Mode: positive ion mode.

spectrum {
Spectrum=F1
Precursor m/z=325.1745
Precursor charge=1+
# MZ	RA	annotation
55.055	12	C4H7+
83.085	22	C6H11+
126.091	100	C7H12NO+ (loss of C9H13NO4)
164.070	5	C9H10NO2+ (loss of C7H15NO3)
165.055	9	C9H9O3+ (loss of C7H16N2O2)
182.081	13	C9H12NO3+ (loss of C7H13NO2)
183.065	4	C9H11O4+ (loss of C7H14N2O)
187.148	5	C14H19+ (loss of C2H6N2O5)
200.092	4	C9H14NO4+ (loss of C7H11NO)
205.158	4	C14H21O+ (loss of C2H4N2O4)
}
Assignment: Tentative composition C16H25N2O5+. Estimated probability 0.58. RT = 3.5 min

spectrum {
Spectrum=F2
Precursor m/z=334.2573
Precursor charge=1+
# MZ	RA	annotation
81.070	5	C6H9+
95.085	8	C7H11+
109.101	4	C8H13+
121.101	8	C9H13+
135.117	10	C10H15+ (loss of C7H21NO5)
210.221	8	C14H28N+ (loss of C3H8O5)
217.195	4
234.221	19	C16H28N+ (loss of CH8O5)
252.232	100	C16H30NO+ (loss of CH6O4)
253.215	8	C16H29O2+ (loss of CH7NO3)
256.227	7	C15H30NO2+ (loss of C2H6O3)
270.242	71	C16H32NO2+ (loss of CH2O2 + H2O)
280.227	15	C17H30NO2+ (loss of 3 H2O)
298.237	12	C17H32NO3+ (loss of 2 H2O)
316.248	18	C17H34NO4+ (loss of H2O)
}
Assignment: C17H36NO5+; most likely C17H35NO5 as [M+H]+. No structure assigned. Estimated probability 0.99. RT = 3.6 min.
Ranked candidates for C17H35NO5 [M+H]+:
NC(CCCCCCCCCCCCC(O)C(O)CO)C(=O)O (in silico), p=14%
17-amino-1,2,3,5-tetrahydroxyheptadecan-4-one, NCCCCCCCCCCCCC(O)C(=O)C(O)C(O)CO, p=5%
other, p=81%

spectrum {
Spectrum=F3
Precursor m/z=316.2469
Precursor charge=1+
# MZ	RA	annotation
81.070	9	C6H9+
93.070	5	C7H9+
95.085	12	C7H11+
107.049	5	C7H7O+
107.086	3
109.101	6	C8H13+
121.101	8	C9H13+ (loss of C8H21NO4)
123.044	4	C7H7O2+ (loss of C10H27NO2)
133.065	34	C9H9O+ (loss of C8H25NO3)
133.101	3
134.068	10
135.117	13	C10H15+ (loss of C7H19NO4)
210.222	4	C14H28N+ (loss of C3H6O4)
234.221	23	C16H28N+ (loss of CH6O4)
251.958	4
252.232	100	C16H30NO+ (loss of CH2O2 + H2O)
253.216	9	C16H29O2+ (loss of CH5NO2)
256.226	4
269.189	3
270.207	15	C15H28NO3+ (loss of C2H6O)
270.242	83	C16H32NO2+ (loss of CH2O2)
280.104	3
280.227	10	C17H30NO2+ (loss of 2 H2O)
298.113	4
298.236	10
299.114	8
316.247	19	C17H34NO4+ precursor
}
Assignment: Ion formula C17H34NO4+; adduct and structure open. Estimated probability 1.00. May be an in-source fragment of F2. RT = 3.6 min

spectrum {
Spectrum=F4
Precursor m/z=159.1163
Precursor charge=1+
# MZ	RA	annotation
57.070	1	C4H9+ (loss of C8H6)
58.065	1
67.054	1	C5H7+ (loss of C7H8)
95.031	1
95.085	1	C7H11+ (loss of C5H4)
97.065	4
104.036	5
105.070	4	C8H9+ (loss of C4H6)
113.041	5
116.046	1
117.070	4	C9H9+ (loss of C3H6)
117.959	2
119.085	2	C9H11+ (loss of C3H4)
125.002	1
125.051	1
127.052	2
129.070	1	C10H9+ (loss of C2H6)
130.077	1
131.085	11	C10H11+ (loss of C2H4)
135.023	1
141.091	2
144.093	7	C11H12+•
157.101	2
159.117	100	C12H15+ precursor
}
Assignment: Ion formula C12H15+; adduct and structure open. Another ion of the same compound would help confirm this. Estimated probability 0.98. RT = 3.6 min

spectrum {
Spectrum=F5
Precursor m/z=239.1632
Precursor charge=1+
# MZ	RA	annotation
69.034	25	C4H5O+ (loss of C10H18O2)
69.070	4	C5H9+ (loss of C9H14O3)
81.070	11	C6H9+ (loss of C8H14O3)
83.086	4	C6H11+ (loss of C8H12O3)
89.060	7
93.070	4	C7H9+ (loss of C7H14O3)
95.086	14	C7H11+ (loss of C7H12O3)
97.065	8	C6H9O+ (loss of C8H14O2)
99.080	4	C6H11O+ (loss of C8H12O2)
105.070	7	C8H9+ (loss of C6H14O3)
107.085	7	C8H11+ (loss of C6H12O3)
109.065	5	C7H9O+ (loss of C7H14O2)
109.101	11	C8H13+ (loss of C6H10O3)
111.081	5	C7H11O+ (loss of C7H12O2)
119.085	14	C9H11+ (loss of C5H12O3)
121.101	7	C9H13+ (loss of C5H10O3)
123.080	38	C8H11O+ (loss of C6H12O2)
123.117	6	C9H15+ (loss of C5H8O3)
133.101	9	C10H13+ (loss of C4H10O3)
135.117	10	C10H15+ (loss of C4H8O3)
137.096	13	C9H13O+ (loss of C5H10O2)
147.081	4
147.117	4	C11H15+ (loss of C3H8O3)
151.076	5	C9H11O2+ (loss of C5H12O)
159.117	4	C12H15+ (loss of C2H8O3)
161.096	5	C11H13O+ (loss of C3H10O2)
161.132	9	C12H17+ (loss of C2H6O3)
165.091	11	C10H13O2+ (loss of C4H10O)
175.148	30	C13H19+ (loss of CH2O2 + H2O)
177.993	7
179.107	100	C11H15O2+ (loss of C3H8O)
193.159	47	C13H21O+ (loss of CH2O2)
203.143	12	C14H19O+ (loss of 2 H2O)
217.049	5
221.154	14	C14H21O2+ (loss of H2O)
239.164	3	C14H23O3+ precursor
}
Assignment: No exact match. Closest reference: 5-hydroxyculmorin, CC1(C)C(O)CCC2(C)C3C(O)CC2(C)C(O)C31 ([M+H-H2O]+ 237.1849), shifted by +1.9793 (+O -CH2). That gives C14H23O3+. The scaffold is a hypothesis. RT = 3.6 min

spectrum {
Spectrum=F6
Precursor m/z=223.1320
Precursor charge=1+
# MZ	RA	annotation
93.070	3
95.085	3
105.070	6	C8H9+ (loss of C5H10O3)
119.085	92	C9H11+ (loss of C4H8O3)
121.101	14	C9H13+ (loss of C4H6O3)
135.117	4	C10H15+ (loss of C3H4O3)
149.012	5
149.133	6	C11H17+ (loss of C2H2O3)
159.117	100	C12H15+ (loss of CH2O2 + H2O)
161.132	8	C12H17+ (loss of CH2O3)
165.091	3
177.127	47	C12H17O+ (loss of CH2O2)
195.138	53	C12H19O2+ (loss of CO)
223.132	13	C13H19O3+ precursor
}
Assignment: Ion formula C13H19O3+; adduct and structure open. Estimated probability 1.00. RT = 3.6 min

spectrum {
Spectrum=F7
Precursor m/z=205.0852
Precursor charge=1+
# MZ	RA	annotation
145.065	100	C10H9O+ (loss of C2H4O2)
159.080	23	C11H11O+ (loss of CH2O2)
163.018	7
187.075	65	C12H11O2+ (loss of H2O)
205.086	23	C12H13O3+ precursor
}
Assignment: Ion formula C12H13O3+; adduct and structure open. Estimated probability 1.00. RT = 3.6 min

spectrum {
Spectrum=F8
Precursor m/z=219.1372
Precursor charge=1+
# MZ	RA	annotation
67.054	4	C5H7+ (loss of C9H12O2)
79.054	4	C6H7+ (loss of C8H12O2)
81.000	5
81.070	5	C6H9+ (loss of C8H10O2)
91.054	4	C7H7+ (loss of C7H12O2)
93.070	7	C7H9+ (loss of C7H10O2)
95.049	7	C6H7O+ (loss of C8H12O)
105.070	8	C8H9+ (loss of C6H10O2)
105.963	7
107.085	10	C8H11+ (loss of C6H8O2)
117.070	13	C9H9+ (loss of C5H10O2)
119.085	11	C9H11+ (loss of C5H8O2)
123.080	5	C8H11O+ (loss of C6H8O)
131.002	9
131.085	16	C10H11+ (loss of C4H8O2)
133.101	5	C10H13+ (loss of C4H6O2)
135.080	24	C9H11O+ (loss of C5H8O)
137.096	4	C9H13O+ (loss of C5H6O)
145.101	7	C11H13+ (loss of C3H6O2)
149.012	24
155.029	7
155.085	6	C12H11+ (loss of C2H8O2)
157.101	8	C12H13+ (loss of C2H6O2)
159.081	7	C11H11O+ (loss of C3H8O)
159.117	64	C12H15+ (loss of C2H4O2)
167.022	7
173.132	25	C13H17+ (loss of CH2O2)
175.111	5	C12H15O+ (loss of C2H4O)
177.007	15
177.091	4	C11H13O2+ (loss of C3H6)
177.127	5	C12H17O+ (loss of C2H2O)
177.983	5
183.117	16	C14H15+ (loss of 2 H2O)
191.143	9	C13H19O+ (loss of CO)
201.127	53	C14H17O+ (loss of H2O)
219.138	100	C14H19O2+ precursor
}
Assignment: Ion formula C14H19O2+; adduct and structure open. Estimated probability 0.99. RT = 3.7 min

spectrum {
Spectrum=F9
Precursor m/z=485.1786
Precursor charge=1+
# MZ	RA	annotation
133.065	100	C9H9O+
265.086	5	C17H13O3+
283.096	4
293.080	6	C18H13O4+ (loss of C8H16O5)
311.091	14	C18H15O5+ (loss of C8H14O4)
329.101	33	C18H17O6+ (loss of C8H12O3)
431.149	4
}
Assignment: Formula only (level 4): ion C26H29O9+; adduct uncertain. RT = 3.7 min

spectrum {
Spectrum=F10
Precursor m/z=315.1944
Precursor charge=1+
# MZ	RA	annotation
95.086	16	C7H11+
105.070	15	C8H9+
107.086	39	C8H11+
119.086	18	C9H11+ (loss of C11H16O3)
121.101	33	C9H13+ (loss of C11H14O3)
131.085	19	C10H11+ (loss of C10H16O3)
133.065	17	C9H9O+ (loss of C11H18O2)
133.101	18	C10H13+ (loss of C10H14O3)
145.101	21	C11H13+ (loss of C9H14O3)
147.080	34	C10H11O+ (loss of C10H16O2)
147.117	14	C11H15+ (loss of C9H12O3)
149.096	14	C10H13O+ (loss of C10H14O2)
159.117	16	C12H15+ (loss of C8H12O3)
161.096	21	C11H13O+ (loss of C9H14O2)
163.112	15	C11H15O+ (loss of C9H12O2)
171.117	14	C13H15+ (loss of C7H12O3)
175.111	17	C12H15O+ (loss of C8H12O2)
183.117	17
195.117	31	C15H15+ (loss of C5H12O3)
209.133	21	C16H17+ (loss of C4H10O3)
211.149	14	C16H19+ (loss of C4H8O3)
213.127	15	C15H17O+ (loss of C5H10O2)
225.165	13
227.118	32
227.142	15	C16H19O+ (loss of C4H8O2)
241.195	24	C18H25+ (loss of C2H2O3)
251.022	27
251.179	81	C19H23+ (loss of CH2O2 + H2O)
255.113	13
259.145	22
269.034	13
269.154	15	C18H21O2+ (loss of C2H6O)
269.190	100	C19H25O+ (loss of CH2O2)
287.139	15
297.184	29	C20H25O2+ (loss of H2O)
315.194	80	C20H27O3+ precursor
}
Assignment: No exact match. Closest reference: 7-hydroxy-1,4a-dimethyl-9-oxo-7-propan-2-yl-2,3,4,4b,5,6,10,10a-octahydrophenanthrene-1-carboxylic acid, CC(C)C1(O)C=C2C(=O)CC3C(C)(C(=O)O)CCCC3(C)C2CC1 ([M+H-H2O]+ 317.2111), shifted by -2.0157 (-H2). Ion formula C20H27O3+. The formula is firmer than the structure. RT = 3.7 min

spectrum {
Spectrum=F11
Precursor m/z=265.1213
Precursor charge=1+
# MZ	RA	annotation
107.049	100	C7H7O+ (loss of C11H10O)
121.065	22	C8H9O+ (loss of C10H8O)
133.065	28	C9H9O+ (loss of C9H8O)
145.065	5	C10H9O+ (loss of C8H8O)
157.065	4	C11H9O+ (loss of C7H8O)
171.080	14	C12H11O+ (loss of C6H6O)
210.067	4
219.080	7	C16H11O+ (loss of C2H6O)
223.075	6	C15H11O2+ (loss of C3H6)
236.083	6
237.091	12	C16H13O2+ (loss of C2H4)
247.111	7	C18H15O+ (loss of H2O)
250.098	6
265.122	44	C18H17O2+ precursor
}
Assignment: Ion formula C18H17O2+; adduct and structure open. Estimated probability 1.00. RT = 3.7 min

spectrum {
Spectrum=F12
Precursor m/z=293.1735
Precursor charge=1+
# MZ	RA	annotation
93.070	4
95.085	8	C7H11+ (loss of C10H14O4)
97.065	9	C6H9O+ (loss of C11H16O3)
105.070	6	C8H9+ (loss of C9H16O4)
107.049	10	C7H7O+ (loss of C10H18O3)
107.086	4	C8H11+ (loss of C9H14O4)
109.065	10	C7H9O+ (loss of C10H16O3)
119.085	36	C9H11+ (loss of C8H14O4)
121.065	4
121.101	27	C9H13+ (loss of C8H12O4)
123.080	20	C8H11O+ (loss of C9H14O3)
133.065	6	C9H9O+ (loss of C8H16O3)
133.101	3
137.096	4	C9H13O+ (loss of C8H12O3)
145.101	4
147.080	7	C10H11O+ (loss of C7H14O3)
147.117	4
149.096	8	C10H13O+ (loss of C7H12O3)
155.085	4
159.080	5	C11H11O+ (loss of C6H14O3)
159.117	4
161.096	3
162.104	13	C11H14O+•
169.101	5
171.117	16	C13H15+ (loss of C4H10O4)
173.096	13	C12H13O+ (loss of C5H12O3)
173.132	5	C13H17+ (loss of C4H8O4)
187.148	7	C14H19+ (loss of C3H6O4)
211.148	26	C16H19+ (loss of CH6O4)
217.122	5	C14H17O2+ (loss of C3H8O2)
229.158	100	C16H21O+ (loss of CH2O2 + H2O)
247.169	16	C16H23O2+ (loss of CH2O2)
251.089	10
257.153	9	C17H21O2+ (loss of 2 H2O)
275.164	75	C17H23O3+ (loss of H2O)
293.174	48	C17H25O4+ precursor
}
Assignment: Ion formula C17H25O4+; adduct and structure open. Estimated probability 1.00. RT = 3.7 min

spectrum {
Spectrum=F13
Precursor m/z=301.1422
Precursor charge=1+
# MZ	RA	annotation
81.070	3
105.070	3
107.049	100	C7H7O+ (loss of C11H14O3)
107.086	3
109.101	3
121.065	19	C8H9O+ (loss of C10H12O3)
133.065	17	C9H9O+ (loss of C9H12O3)
133.101	3
145.065	11	C10H9O+ (loss of C8H12O3)
157.064	5	C11H9O+ (loss of C7H12O3)
159.080	7	C11H11O+ (loss of C7H10O3)
159.116	3
171.080	11	C12H11O+ (loss of C6H10O3)
223.075	9	C15H11O2+ (loss of C3H10O2)
237.091	12	C16H13O2+ (loss of C2H8O2)
241.085	10	C15H13O3+ (loss of C3H8O)
255.113	20
265.122	15	C18H17O2+ (loss of 2 H2O)
283.097	3
}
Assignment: Ion formula C18H21O4+; adduct and structure open. Estimated probability 1.00. RT = 3.7 min

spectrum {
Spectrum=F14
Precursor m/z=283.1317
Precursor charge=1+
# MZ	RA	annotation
107.049	100	C7H7O+ (loss of C11H12O2)
121.065	21	C8H9O+ (loss of C10H10O2)
133.065	15	C9H9O+ (loss of C9H10O2)
145.065	22	C10H9O+ (loss of C8H10O2)
147.081	4	C10H11O+ (loss of C8H8O2)
157.065	4	C11H9O+ (loss of C7H10O2)
159.080	6	C11H11O+ (loss of C7H8O2)
161.096	3	C11H13O+ (loss of C7H6O2)
171.080	12	C12H11O+ (loss of C6H8O2)
219.080	4
223.075	5
236.083	5
237.091	13
247.111	5
250.098	5
265.122	29	C18H17O2+ (loss of H2O)
}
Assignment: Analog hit: Enterodiol | OCC(Cc1cccc(O)c1)C(CO)Cc1cccc(O)c1 | [M+H-H2O]+ | delta -2.0157 | -H2. Ion formula C18H19O3+. Treat the relationship as a lead only. RT = 3.7 min

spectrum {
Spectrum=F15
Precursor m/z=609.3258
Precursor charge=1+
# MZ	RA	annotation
86.096	4
299.139	5	C17H19N2O3+
343.165	100	C19H23N2O4+
344.172	81	C19H24N2O4+•
440.217	5	C24H30N3O5+ (loss of C9H15NO2)
466.233	19	C26H32N3O5+ (loss of C7H13NO2)
468.248	5	C26H34N3O5+ (loss of C7H11NO2)
469.254	7
484.243	5	C26H34N3O6+ (loss of C7H11NO)
565.301	5	C31H41N4O6+ (loss of C2H4O)
591.321	6
609.323	3	C33H45N4O7+ precursor
}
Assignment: Ion formula C33H45N4O7+; adduct and structure open. Likely class: Tetrapyrroles and derivatives. Estimated probability 0.93. RT = 3.7 min

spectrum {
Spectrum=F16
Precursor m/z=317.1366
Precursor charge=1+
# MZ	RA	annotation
107.049	70	C7H7O+
133.065	100	C9H9O+ (loss of C9H12O4)
145.065	21	C10H9O+ (loss of C8H12O4)
159.081	5	C11H11O+ (loss of C7H10O4)
161.060	16	C10H9O2+ (loss of C8H12O3)
179.071	5	C10H11O3+ (loss of C8H10O2)
187.075	49	C12H11O2+ (loss of C6H10O3)
205.085	12	C12H13O3+ (loss of C6H8O2)
235.111	5	C17H15O+ (loss of CH6O4)
239.106	16	C16H15O2+ (loss of C2H6O3)
263.106	47	C18H15O2+ (loss of 3 H2O)
281.117	60	C18H17O3+ (loss of 2 H2O)
}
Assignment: Ion formula C18H21O5+; adduct and structure open. Estimated probability 1.00. RT = 3.8 min

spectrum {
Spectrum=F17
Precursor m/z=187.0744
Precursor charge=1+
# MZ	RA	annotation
145.065	57	C10H9O+ (loss of C2H2O)
159.080	14	C11H11O+ (loss of CO)
187.075	100	C12H11O2+ precursor
}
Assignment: Ion formula C12H11O2+; adduct and structure open. Estimated probability 0.99. RT = 3.8 min

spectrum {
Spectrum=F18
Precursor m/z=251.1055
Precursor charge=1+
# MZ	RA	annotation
59.049	4
81.070	3
107.049	100	C7H7O+ (loss of C10H8O)
121.101	3
157.065	11	C11H9O+ (loss of C6H6O)
178.047	4
187.052	3
233.096	3
251.105	17	C17H15O2+ precursor
}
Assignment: Ion formula C17H15O2+; adduct and structure open. Estimated probability 0.99. RT = 3.8 min

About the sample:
Organism: Mandrillus sphinx
Acquired on: Q Exactive
Preparation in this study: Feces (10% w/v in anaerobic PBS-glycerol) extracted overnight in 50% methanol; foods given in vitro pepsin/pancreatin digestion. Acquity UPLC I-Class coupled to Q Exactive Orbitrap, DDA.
Extract: 50% methanol
Method: LC-MS/MS, Q Exactive, DDA
Material: feces
Project: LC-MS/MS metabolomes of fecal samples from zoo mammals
